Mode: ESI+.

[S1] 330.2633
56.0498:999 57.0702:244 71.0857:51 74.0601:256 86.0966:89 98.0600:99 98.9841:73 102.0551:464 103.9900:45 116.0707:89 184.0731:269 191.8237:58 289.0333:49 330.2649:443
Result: The ion is C18H36NO4+. Class: Carboxylic acids and derivatives. Confidence 1.00. Retention 738 s.
Assigned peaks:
- 330.2649 C18H36NO4+ precursor
- 116.0707 C5H10NO2+
- 102.0551 C4H8NO2+
- 98.0600 C5H8NO+
- 86.0966 C5H12N+
- 74.0601 C3H8NO+
- 71.0857 C5H11+
- 57.0702 C4H9+
- 56.0498 C3H6N+
Candidates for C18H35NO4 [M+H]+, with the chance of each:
- CCCCCCCCCCCCNC(C(=O)O)C(C)OC(C)=O (7%)
- 3-[2-carboxyethyl(dodecyl)amino]propanoic acid, CCCCCCCCCCCCN(CCC(=O)O)CCC(=O)O (4%)
- none of these (89%)

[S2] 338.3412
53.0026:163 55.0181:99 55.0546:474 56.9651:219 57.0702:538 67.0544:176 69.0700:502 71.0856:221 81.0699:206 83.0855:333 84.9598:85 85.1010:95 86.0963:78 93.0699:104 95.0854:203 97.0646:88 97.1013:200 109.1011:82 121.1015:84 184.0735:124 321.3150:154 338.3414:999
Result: C22H43NO, [M+H]+: FA 22:1 amide or an isomer (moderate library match). Double-bond position and branching are not determined. Class: fatty acid amide. Retention 733 s.
Assigned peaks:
- 338.3414 C22H44NO+ precursor
- 121.1015 C9H13+
- 109.1011 C8H13+
- 97.1013 C7H13+
- 97.0646 C6H9O+
- 95.0854 C7H11+
- 93.0699 C7H9+
- 85.1010 C6H13+
- 83.0855 C6H11+
- 81.0699 C6H9+
- 71.0856 C5H11+
- 69.0700 C5H9+
- 67.0544 C5H7+
- 57.0702 C4H9+
- 55.0546 C4H7+

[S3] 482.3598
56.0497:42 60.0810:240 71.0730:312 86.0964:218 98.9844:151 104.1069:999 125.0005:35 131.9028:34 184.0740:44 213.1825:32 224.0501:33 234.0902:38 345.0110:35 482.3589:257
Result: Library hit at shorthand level: LPC O-16:0 | C24H52NO6P | [M+H]+. (ether lysophosphatidylcholine). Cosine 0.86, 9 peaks. Retention 735 s.
Assigned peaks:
- 482.3589 C24H53NO6P+ precursor
- 184.0740 C5H15NO4P+
- 125.0005 C2H6O4P+
- 104.1069 C5H14NO+
- 98.9844 H4O4P+
- 86.0964 C5H12N+
- 60.0810 C3H10N+
- 56.0497 C3H6N+

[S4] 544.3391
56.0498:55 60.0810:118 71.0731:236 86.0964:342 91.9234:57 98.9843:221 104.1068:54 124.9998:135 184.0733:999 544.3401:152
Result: lysophosphatidylcholine; LPC 20:4; C28H50NO7P; [M+H]+. Retention 735 s.
Assigned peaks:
- 544.3401 C28H51NO7P+ precursor
- 184.0733 C5H15NO4P+
- 124.9998 C2H6O4P+
- 104.1068 C5H14NO+
- 98.9843 H4O4P+
- 86.0964 C5H12N+
- 60.0810 C3H10N+
- 56.0498 C3H6N+

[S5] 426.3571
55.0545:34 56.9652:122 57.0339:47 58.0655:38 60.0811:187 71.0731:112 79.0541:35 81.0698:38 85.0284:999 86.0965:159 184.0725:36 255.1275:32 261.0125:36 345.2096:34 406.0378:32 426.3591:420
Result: Tentative: CAR 18:1 (C25H47NO4, [M+H]+). Belongs to acylcarnitine. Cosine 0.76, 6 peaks. Retention 738 s.
Assigned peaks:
- 426.3591 C25H48NO4+ precursor
- 85.0284 C4H5O2+
- 81.0698 C6H9+
- 60.0811 C3H10N+
- 57.0339 C3H5O+
- 55.0545 C4H7+

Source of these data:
Organism or sample type: Homo sapiens
Mass spectrometer: Q Exactive
This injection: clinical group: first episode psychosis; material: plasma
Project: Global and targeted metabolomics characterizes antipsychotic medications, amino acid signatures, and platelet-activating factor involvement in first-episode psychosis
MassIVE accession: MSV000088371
